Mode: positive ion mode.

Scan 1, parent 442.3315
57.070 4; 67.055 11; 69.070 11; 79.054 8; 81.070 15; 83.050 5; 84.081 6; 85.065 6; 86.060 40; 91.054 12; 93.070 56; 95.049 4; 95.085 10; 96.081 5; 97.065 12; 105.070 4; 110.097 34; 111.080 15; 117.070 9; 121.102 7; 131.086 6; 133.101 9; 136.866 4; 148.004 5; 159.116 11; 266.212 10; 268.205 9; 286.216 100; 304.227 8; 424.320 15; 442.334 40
Composition C28H44NO3+; not identified further. It comes off at 410 s.
Annotated peaks: 67.055: C5H7+; 69.070: C5H9+; 79.054: C6H7+; 81.070: C6H9+; 83.050: C5H7O+; 84.081: C5H10N+; 85.065: C5H9O+; 86.060: C4H8NO+; 91.054: C7H7+; 93.070: C7H9+; 95.049: C6H7O+; 95.085: C7H11+; 96.081: C6H10N+; 97.065: C6H9O+; 110.097: C7H12N+; 111.080: C7H11O+; 117.070: C9H9+; 131.086: C10H11+; 133.101: C10H13+; 159.116: C12H15+; 266.212: C16H28NO2+; 268.205: C19H26N+; 286.216: C19H28NO+; 304.227: C19H30NO2+; 424.320: C28H42NO2+; 442.334: C28H44NO3+ (precursor)

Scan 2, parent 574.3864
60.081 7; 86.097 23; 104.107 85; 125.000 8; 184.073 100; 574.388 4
[M+H]+ of LPC 22:3, C30H56NO7P (rule-based lipid annotation). It comes off at 411 s.
Annotated peaks: 60.081: C3H10N+; 86.097: C5H12N+; 104.107: C5H14NO+; 125.000: C2H6O4P+; 184.073: C5H15NO4P+; 574.388: C30H57NO7P+ (precursor)

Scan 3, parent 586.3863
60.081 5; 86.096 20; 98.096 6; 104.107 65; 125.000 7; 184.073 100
[M+H]+ of LPC 23:4, C31H56NO7P (rule-based lipid annotation). Double-bond position and branching are not determined. It comes off at 412 s.
Annotated peaks: 60.081: C3H10N+; 86.096: C5H12N+; 98.096: C6H12N+; 104.107: C5H14NO+; 125.000: C2H6O4P+; 184.073: C5H15NO4P+

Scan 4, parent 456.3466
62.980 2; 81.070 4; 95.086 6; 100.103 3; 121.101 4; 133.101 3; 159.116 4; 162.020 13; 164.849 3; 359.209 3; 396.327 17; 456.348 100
Composition C29H46NO3+; not identified further. It comes off at 413 s.
Annotated peaks: 81.070: C6H9+; 95.086: C7H11+; 133.101: C10H13+; 159.116: C12H15+; 396.327: C27H42NO+; 456.348: C29H46NO3+ (precursor)
Possible structures (probability): CC(=O)OC1CCC2(C)C(C1)C(=O)CC1C3CCC4C(C)C5CCC(C)CN5CC4C3CC12 as [M+H]+ 0.10; CC(=O)OC1CCC2(C)C3CCC4(C)C(C(C)CCCC(C)C)CCC4C3CC(=NO)C23OC13 as [M+H-H2O]+ 0.05; something else 0.85

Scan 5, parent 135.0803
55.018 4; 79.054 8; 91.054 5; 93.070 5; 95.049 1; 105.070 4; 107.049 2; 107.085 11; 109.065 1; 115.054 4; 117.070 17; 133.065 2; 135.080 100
Level 3: related to the [M+H]+ ion of cinnamaldehyde, O=CC=Cc1ccccc1, with +H2 (+2.0157 Da). Ion C9H11O+, neutral C9H10O. Reads as two more hydrogens (a reduced form). The formula is firmer than the structure. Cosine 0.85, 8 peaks. It comes off at 413 s.
Annotated peaks: 55.018: C3H3O+; 79.054: C6H7+; 91.054: C7H7+; 93.070: C7H9+; 95.049: C6H7O+; 105.070: C8H9+; 107.049: C7H7O+; 107.085: C8H11+; 117.070: C9H9+; 135.080: C9H11O+ (precursor)

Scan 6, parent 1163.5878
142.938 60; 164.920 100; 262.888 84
Not annotated. It comes off at 413 s.

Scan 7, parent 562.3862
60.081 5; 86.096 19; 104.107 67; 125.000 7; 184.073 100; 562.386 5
[M+H]+ of LPC 21:2, C29H56NO7P (rule-based lipid annotation). It comes off at 415 s.
Annotated peaks: 60.081: C3H10N+; 86.096: C5H12N+; 104.107: C5H14NO+; 125.000: C2H6O4P+; 184.073: C5H15NO4P+; 562.386: C29H57NO7P+ (precursor)

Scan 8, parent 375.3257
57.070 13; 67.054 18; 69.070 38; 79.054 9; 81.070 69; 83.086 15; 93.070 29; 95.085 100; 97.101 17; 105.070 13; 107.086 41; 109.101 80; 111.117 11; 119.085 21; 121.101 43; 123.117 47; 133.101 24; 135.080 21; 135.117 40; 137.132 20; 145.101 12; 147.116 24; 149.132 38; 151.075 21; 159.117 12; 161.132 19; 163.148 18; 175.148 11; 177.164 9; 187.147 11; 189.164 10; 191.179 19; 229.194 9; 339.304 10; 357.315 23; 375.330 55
No confident match or formula. It comes off at 417 s.

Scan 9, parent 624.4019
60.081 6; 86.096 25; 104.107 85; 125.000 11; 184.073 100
Composition C34H59NO7P+; not identified further. Class: Glycerophospholipids. It comes off at 419 s.
Annotated peaks: 60.081: C3H10N+; 86.096: C5H12N+; 104.107: C5H14NO+; 125.000: C2H6O4P+; 184.073: C5H15NO4P+

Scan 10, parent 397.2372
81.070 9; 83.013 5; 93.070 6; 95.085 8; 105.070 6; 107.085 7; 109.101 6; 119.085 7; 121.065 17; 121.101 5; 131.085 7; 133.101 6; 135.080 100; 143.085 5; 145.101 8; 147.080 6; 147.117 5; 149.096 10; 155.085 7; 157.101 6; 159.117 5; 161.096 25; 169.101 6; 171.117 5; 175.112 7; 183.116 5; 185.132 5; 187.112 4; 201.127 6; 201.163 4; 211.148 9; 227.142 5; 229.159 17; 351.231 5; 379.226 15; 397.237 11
Composition C25H33O4+; not identified further. It comes off at 420 s.
Annotated peaks: 81.070: C6H9+; 83.013: C4H3O2+; 93.070: C7H9+; 95.085: C7H11+; 105.070: C8H9+; 107.085: C8H11+; 109.101: C8H13+; 119.085: C9H11+; 121.065: C8H9O+; 131.085: C10H11+; 133.101: C10H13+; 135.080: C9H11O+; 143.085: C11H11+; 145.101: C11H13+; 147.080: C10H11O+; 147.117: C11H15+; 149.096: C10H13O+; 155.085: C12H11+; 157.101: C12H13+; 159.117: C12H15+; 161.096: C11H13O+; 169.101: C13H13+; 171.117: C13H15+; 175.112: C12H15O+; 183.116: C14H15+; 185.132: C14H17+; 187.112: C13H15O+; 201.127: C14H17O+; 201.163: C15H21+; 211.148: C16H19+; 227.142: C16H19O+; 229.159: C16H21O+; 351.231: C24H31O2+; 379.226: C25H31O3+; 397.237: C25H33O4+ (precursor)
Possible structures for C25H32O4 [M+H]+ (probability): CC(C=CC=C(C)CCCc1ccoc1)=CCCC(C)C=C1OC(=O)C(C)=C1O 0.15; Ircinianin, CC(=CC1C=C(C)C2CCC(C)C2C12OC(=O)C(C)=C2O)CCCc1ccoc1 0.10; CC(=CC=CC1(C)CCCc2ccoc21)CCCC(C)C=C1OC(=O)C(C)=C1O 0.06; something else 0.69

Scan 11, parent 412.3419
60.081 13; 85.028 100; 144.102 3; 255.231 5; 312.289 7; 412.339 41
acylcarnitine; CAR 17:1; C24H45NO4; [M+H]+. It comes off at 420 s.
Annotated peaks: 60.081: C3H10N+; 85.028: C4H5O2+; 255.231: C16H31O2+; 312.289: C19H38NO2+; 412.339: C24H46NO4+ (precursor)

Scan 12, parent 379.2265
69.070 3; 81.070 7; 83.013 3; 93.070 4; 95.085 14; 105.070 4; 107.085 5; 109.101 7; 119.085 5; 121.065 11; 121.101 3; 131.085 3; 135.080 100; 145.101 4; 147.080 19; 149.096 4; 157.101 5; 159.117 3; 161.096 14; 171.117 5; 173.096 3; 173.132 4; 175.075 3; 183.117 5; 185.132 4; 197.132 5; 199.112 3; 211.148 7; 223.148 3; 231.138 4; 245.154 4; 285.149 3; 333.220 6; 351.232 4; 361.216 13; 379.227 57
Composition C25H31O3+; not identified further. It comes off at 421 s.
Annotated peaks: 81.070: C6H9+; 95.085: C7H11+; 105.070: C8H9+; 107.085: C8H11+; 109.101: C8H13+; 119.085: C9H11+; 121.065: C8H9O+; 135.080: C9H11O+; 145.101: C11H13+; 147.080: C10H11O+; 157.101: C12H13+; 161.096: C11H13O+; 171.117: C13H15+; 183.117: C14H15+; 197.132: C15H17+; 211.148: C16H19+; 333.220: C24H29O+; 351.232: C24H31O2+; 361.216: C25H29O2+; 379.227: C25H31O3+ (precursor)

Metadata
Source given for the study: environmental samples
Instrument: Q Exactive
Run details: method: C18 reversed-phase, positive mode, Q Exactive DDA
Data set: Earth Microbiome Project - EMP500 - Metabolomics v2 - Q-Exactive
